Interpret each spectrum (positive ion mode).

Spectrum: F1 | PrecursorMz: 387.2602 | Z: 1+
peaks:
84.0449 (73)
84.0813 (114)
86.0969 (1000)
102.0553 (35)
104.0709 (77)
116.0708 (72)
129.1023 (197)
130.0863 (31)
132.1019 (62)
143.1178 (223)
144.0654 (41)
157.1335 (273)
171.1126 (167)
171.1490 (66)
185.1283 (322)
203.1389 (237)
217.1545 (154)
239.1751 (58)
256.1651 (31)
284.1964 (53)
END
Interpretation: Fragment formulas: 185.1283 C9H17N2O2+, 86.0969 C5H12N+. Ion C18H35N4O5+, likely [M+H]+ of C18H34N4O5; structure open. Retention 226 s.

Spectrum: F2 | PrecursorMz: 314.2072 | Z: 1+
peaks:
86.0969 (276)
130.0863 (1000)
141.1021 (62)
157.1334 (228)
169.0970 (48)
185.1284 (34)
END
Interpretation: Peaks explained: 157.1334 C8H17N2O+, 141.1021 C7H13N2O+, 130.0863 C6H12NO2+, 86.0969 C5H12N+. Ion C15H28N3O4+, likely [M+H]+ of C15H27N3O4; structure open. Retention 227 s.

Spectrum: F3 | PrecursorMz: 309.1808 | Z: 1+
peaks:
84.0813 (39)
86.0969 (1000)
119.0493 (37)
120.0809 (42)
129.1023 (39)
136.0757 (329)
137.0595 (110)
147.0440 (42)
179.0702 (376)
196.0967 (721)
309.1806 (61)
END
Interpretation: Fragments: 196.0967 C10H14NO3+, 86.0969 C5H12N+. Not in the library, but it fragments like Ile-Tyr (CCC(C)C(N)C(=O)NC(Cc1ccc(O)cc1)C(=O)O) offset by +14.0157 = +CH2. Ion C16H25N2O4+, neutral C16H24N2O4. Suggests one more CH2 (methylated form or homolog). Treat the relationship as a lead only. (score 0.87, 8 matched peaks). Retention 227 s.

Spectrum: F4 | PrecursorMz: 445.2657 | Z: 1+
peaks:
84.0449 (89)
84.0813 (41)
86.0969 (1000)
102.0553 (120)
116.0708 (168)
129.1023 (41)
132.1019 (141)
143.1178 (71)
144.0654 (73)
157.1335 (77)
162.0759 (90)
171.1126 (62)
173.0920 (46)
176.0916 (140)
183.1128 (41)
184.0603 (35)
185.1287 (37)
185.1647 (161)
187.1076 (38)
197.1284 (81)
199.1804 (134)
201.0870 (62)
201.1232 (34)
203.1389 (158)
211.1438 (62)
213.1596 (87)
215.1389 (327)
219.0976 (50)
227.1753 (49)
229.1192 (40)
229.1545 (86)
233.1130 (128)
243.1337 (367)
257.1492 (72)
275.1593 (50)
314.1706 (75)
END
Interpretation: Ion C20H37N4O7+, likely [M+H]+ of C20H36N4O7; structure open. Retention 228 s.

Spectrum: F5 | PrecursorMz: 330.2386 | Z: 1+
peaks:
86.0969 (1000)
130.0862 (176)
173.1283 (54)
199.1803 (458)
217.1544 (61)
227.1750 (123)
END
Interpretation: Assigned ions: 199.1803 C11H23N2O+, 86.0969 C5H12N+. Ion C16H32N3O4+, likely [M+H]+ of C16H31N3O4; structure open. Retention 228 s.

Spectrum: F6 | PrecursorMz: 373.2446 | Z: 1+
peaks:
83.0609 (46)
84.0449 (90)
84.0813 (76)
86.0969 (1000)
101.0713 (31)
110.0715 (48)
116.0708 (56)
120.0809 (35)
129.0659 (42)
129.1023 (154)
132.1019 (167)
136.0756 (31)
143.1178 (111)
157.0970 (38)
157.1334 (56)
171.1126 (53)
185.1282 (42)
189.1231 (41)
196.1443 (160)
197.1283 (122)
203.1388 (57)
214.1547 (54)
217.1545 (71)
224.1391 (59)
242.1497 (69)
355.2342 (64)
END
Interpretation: Main product ions: 196.1443 C10H18N3O+, 132.1019 C6H14NO2+, 129.1023 C6H13N2O+, 86.0969 C5H12N+. Ion C17H33N4O5+, likely [M+H]+ of C17H32N4O5; structure open. Retention 228 s.

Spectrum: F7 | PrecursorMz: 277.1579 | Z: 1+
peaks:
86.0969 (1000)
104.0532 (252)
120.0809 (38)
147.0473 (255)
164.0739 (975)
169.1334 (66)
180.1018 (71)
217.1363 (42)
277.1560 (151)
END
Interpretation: Main product ions: 164.0739 C6H14NO2S+, 147.0473 C6H11O2S+, 86.0969 C5H12N+. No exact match. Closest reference: Leu-met, CSCCC(NC(=O)C(N)CC(C)C)C(=O)O ([M+H]+ 263.1424), shifted by +14.0157 (+CH2). So [M+H]+ of C12H24N2O3S. Likely change: one more CH2 (methylated form or homolog). The formula is firmer than the structure. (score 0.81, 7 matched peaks). Retention 230 s.

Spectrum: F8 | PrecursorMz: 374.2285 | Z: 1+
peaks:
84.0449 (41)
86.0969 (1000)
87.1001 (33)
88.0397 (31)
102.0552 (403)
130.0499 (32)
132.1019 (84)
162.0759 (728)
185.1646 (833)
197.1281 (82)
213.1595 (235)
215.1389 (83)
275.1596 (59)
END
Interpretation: Assigned ions: 213.1595 C11H21N2O2+, 185.1646 C10H21N2O+, 162.0759 C6H12NO4+, 132.1019 C6H14NO2+, 102.0552 C4H8NO2+, 86.0969 C5H12N+. Ion C17H32N3O6+, likely [M+H]+ of C17H31N3O6; structure open. Retention 230 s.

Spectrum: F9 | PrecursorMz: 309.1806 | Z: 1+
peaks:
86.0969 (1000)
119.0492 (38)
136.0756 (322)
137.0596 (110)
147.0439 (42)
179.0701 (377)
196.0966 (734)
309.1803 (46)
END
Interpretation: Fragments: 196.0966 C10H14NO3+, 179.0701 C10H11O3+, 147.0439 C9H7O2+, 137.0596 C8H9O2+, 136.0756 C8H10NO+, 86.0969 C5H12N+. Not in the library, but it fragments like Ile-Tyr (CCC(C)C(N)C(=O)NC(Cc1ccc(O)cc1)C(=O)O) offset by +14.0157 = +CH2. Ion C16H25N2O4+, neutral C16H24N2O4. Most simply one more CH2 (methylated form or homolog), position undetermined. The formula is firmer than the structure. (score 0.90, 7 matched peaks). Retention 233 s.

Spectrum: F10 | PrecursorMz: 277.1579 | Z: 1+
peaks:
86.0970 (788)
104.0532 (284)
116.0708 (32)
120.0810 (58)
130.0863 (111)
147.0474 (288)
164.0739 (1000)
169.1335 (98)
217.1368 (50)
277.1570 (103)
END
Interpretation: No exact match. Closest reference: Leu-met, CSCCC(NC(=O)C(N)CC(C)C)C(=O)O ([M+H]+ 263.1424), shifted by +14.0157 (+CH2). So [M+H]+ of C12H24N2O3S. The link is tentative. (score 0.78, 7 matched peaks). Retention 237 s.

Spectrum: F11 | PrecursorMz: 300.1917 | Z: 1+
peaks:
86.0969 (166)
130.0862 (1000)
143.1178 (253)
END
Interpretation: Fragments: 143.1178 C7H15N2O+, 130.0862 C6H12NO2+, 86.0969 C5H12N+. Ion C14H26N3O4+, likely [M+H]+ of C14H25N3O4; structure open. Retention 238 s.

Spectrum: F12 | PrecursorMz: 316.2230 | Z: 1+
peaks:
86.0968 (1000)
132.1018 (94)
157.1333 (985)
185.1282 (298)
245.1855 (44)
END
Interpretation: Peaks explained: 245.1855 C12H25N2O3+, 185.1282 C9H17N2O2+, 157.1333 C8H17N2O+, 132.1018 C6H14NO2+, 86.0968 C5H12N+. Ion C15H30N3O4+, likely [M+H]+ of C15H29N3O4; structure open. Retention 239 s.
Candidates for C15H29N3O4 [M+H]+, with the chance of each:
- Ala-Ile-Ile, CCC(C)C(NC(=O)C(NC(=O)C(C)N)C(C)CC)C(=O)O 0.08
- Ala-Ile-Leu, CCC(C)C(NC(=O)C(C)N)C(=O)NC(CC(C)C)C(=O)O 0.06
- Ala-Leu-Ile, CCC(C)C(NC(=O)C(CC(C)C)NC(=O)C(C)N)C(=O)O 0.05
- Ala-Leu-Leu, CC(C)CC(NC(=O)C(CC(C)C)NC(=O)C(C)N)C(=O)O 0.03
- other 0.78

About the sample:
Source given for the study: environmental samples
Acquired on: Q Exactive
This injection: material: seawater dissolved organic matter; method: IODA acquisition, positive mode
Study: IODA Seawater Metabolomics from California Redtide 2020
